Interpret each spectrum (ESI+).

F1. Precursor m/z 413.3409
81.0701 : 10 C6H9+; 95.0856 : 11 C7H11+;
97.1011 : 7 C7H13+; 109.1009 : 11 C8H13+;
123.0806 : 6 C8H11O+; 123.1162 : 7;
135.0803 : 6 C9H11O+; 151.0753 : 100 C9H11O2+;
163.0749 : 9 C10H11O2+; 165.0909 : 7 C10H13O2+;
177.0910 : 47 C11H13O2+; 189.0911 : 10 C12H13O2+;
191.1065 : 53 C12H15O2+; 203.1069 : 9 C13H15O2+;
205.1222 : 27 C13H17O2+; 217.1220 : 8 C14H17O2+;
219.1376 : 6 C14H19O2+; 413.3430 : 21 C28H45O2+ (precursor)
Result: The ion is C28H45O2+. Likely class: Prenol lipids. It comes off at 454 s.

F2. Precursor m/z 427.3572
81.0700 : 9 C6H9+; 83.0856 : 4 C6H11+;
95.0855 : 10 C7H11+; 107.0856 : 3;
109.1013 : 8 C8H13+; 123.1164 : 3;
137.0958 : 5 C9H13O+; 149.0960 : 67 C10H13O+;
165.0909 : 100 C10H13O2+; 205.1222 : 13 C13H17O2+;
278.2161 : 3; 427.3575 : 7 C29H47O2+ (precursor)
Result: The ion is C29H47O2+. Likely class: Prenol lipids. It comes off at 463 s.

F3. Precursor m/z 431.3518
71.0858 : 4; 81.0700 : 5 C6H9+;
83.0857 : 6 C6H11+; 95.0855 : 7 C7H11+;
97.1011 : 3; 151.0752 : 100 C9H11O2+;
177.0908 : 5 C11H13O2+; 191.1065 : 7 C12H15O2+;
203.1065 : 5 C13H15O2+; 205.1218 : 4 C13H17O2+;
217.1224 : 3; 221.1170 : 7 C13H17O3+;
231.1373 : 4; 311.2940 : 34 C20H39O2+;
312.2974 : 20; 413.3420 : 3;
431.3455 : 16
Result: Ion formula probably C28H47O3+. It comes off at 467 s.

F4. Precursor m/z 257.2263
79.0542 : 5 C6H7+; 81.0700 : 9 C6H9+;
91.0542 : 10 C7H7+; 93.0698 : 8 C7H9+;
95.0854 : 9 C7H11+; 105.0699 : 12 C8H9+;
117.0696 : 13 C9H9+; 119.0854 : 10 C9H11+;
121.1007 : 6; 131.0853 : 29 C10H11+;
133.1009 : 8; 145.1010 : 38 C11H13+;
159.1167 : 32 C12H15+; 161.1319 : 5 C12H17+;
173.1322 : 18 C13H17+; 187.1479 : 7 C14H19+;
205.1174 : 5; 257.2260 : 100 C19H29+ (precursor)
Result: The ion is C19H29+. It comes off at 472 s.

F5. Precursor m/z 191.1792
79.0543 : 6 C6H7+; 81.0700 : 8 C6H9+;
83.0856 : 10 C6H11+; 91.0541 : 2 C7H7+;
93.0698 : 23 C7H9+; 95.0854 : 52 C7H11+;
97.1011 : 6 C7H13+; 105.0696 : 2 C8H9+;
107.0854 : 32 C8H11+; 109.1010 : 29 C8H13+;
121.1010 : 58; 123.1168 : 4;
126.9718 : 6; 135.1166 : 48;
140.9509 : 4; 144.9824 : 4;
149.1323 : 14 C11H17+; 191.1791 : 100 C14H23+ (precursor)
Result: The ion is C14H23+. It comes off at 479 s.

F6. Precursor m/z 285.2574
81.0700 : 19 C6H9+; 91.0542 : 20 C7H7+;
93.0698 : 17 C7H9+; 95.0855 : 22 C7H11+;
105.0699 : 19 C8H9+; 119.0854 : 20 C9H11+;
121.1011 : 19; 131.0854 : 19 C10H11+;
133.1011 : 21; 135.1166 : 12;
145.1011 : 24 C11H13+; 147.1167 : 13;
159.1165 : 13 C12H15+; 173.1324 : 19 C13H17+;
187.1478 : 13 C14H19+; 189.1637 : 11 C14H21+;
203.1794 : 11 C15H23+; 285.2574 : 100 C21H33+ (precursor)
Result: The ion is C21H33+. It comes off at 480 s.

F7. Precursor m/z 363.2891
81.0700 : 46 C6H9+; 91.0541 : 30 C7H7+;
93.0698 : 34 C7H9+; 95.0854 : 47 C7H11+;
105.0698 : 32 C8H9+; 107.0854 : 21 C8H11+;
109.1010 : 26 C8H13+; 119.0854 : 34 C9H11+;
121.1010 : 37; 131.0853 : 22 C10H11+;
133.1010 : 33; 135.1166 : 34;
145.1009 : 27 C11H13+; 147.1167 : 21;
159.1169 : 20 C12H15+; 173.1323 : 23 C13H17+;
247.2417 : 23 C18H31+; 285.2573 : 100 C21H33+
Result: The ion is C23H39O3+. It comes off at 482 s.

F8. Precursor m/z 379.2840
79.0543 : 19 C6H7+; 81.0336 : 23;
81.0700 : 100 C6H9+; 91.0541 : 14 C7H7+;
93.0697 : 24 C7H9+; 95.0491 : 12;
95.0854 : 85 C7H11+; 105.0698 : 13 C8H9+;
107.0854 : 19 C8H11+; 109.1011 : 50 C8H13+;
119.0854 : 14 C9H11+; 121.1011 : 19;
123.1166 : 35; 133.1011 : 15;
135.1168 : 12; 137.1325 : 12 C10H17+;
145.1010 : 13 C11H13+; 301.2523 : 64
Result: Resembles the [M+H]+ spectrum of MG 18:3 (m/z 353.2686); the precursor differs by +C2H2. That gives C23H38O4 ([M+H]+). The scaffold is a hypothesis. It comes off at 488 s.

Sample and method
The study covers: Homo sapiens, Solanum lycopersicum
MS platform: Q Exactive
Material: mixture of extracts
Method: C18-RTshift chromatography, positive mode, Q Exactive
Extract: 70/30 methanol/water, SPE
Group: mixture percent fecal 1_fecal 2_tomato_serum: 25_0_75_0
Title: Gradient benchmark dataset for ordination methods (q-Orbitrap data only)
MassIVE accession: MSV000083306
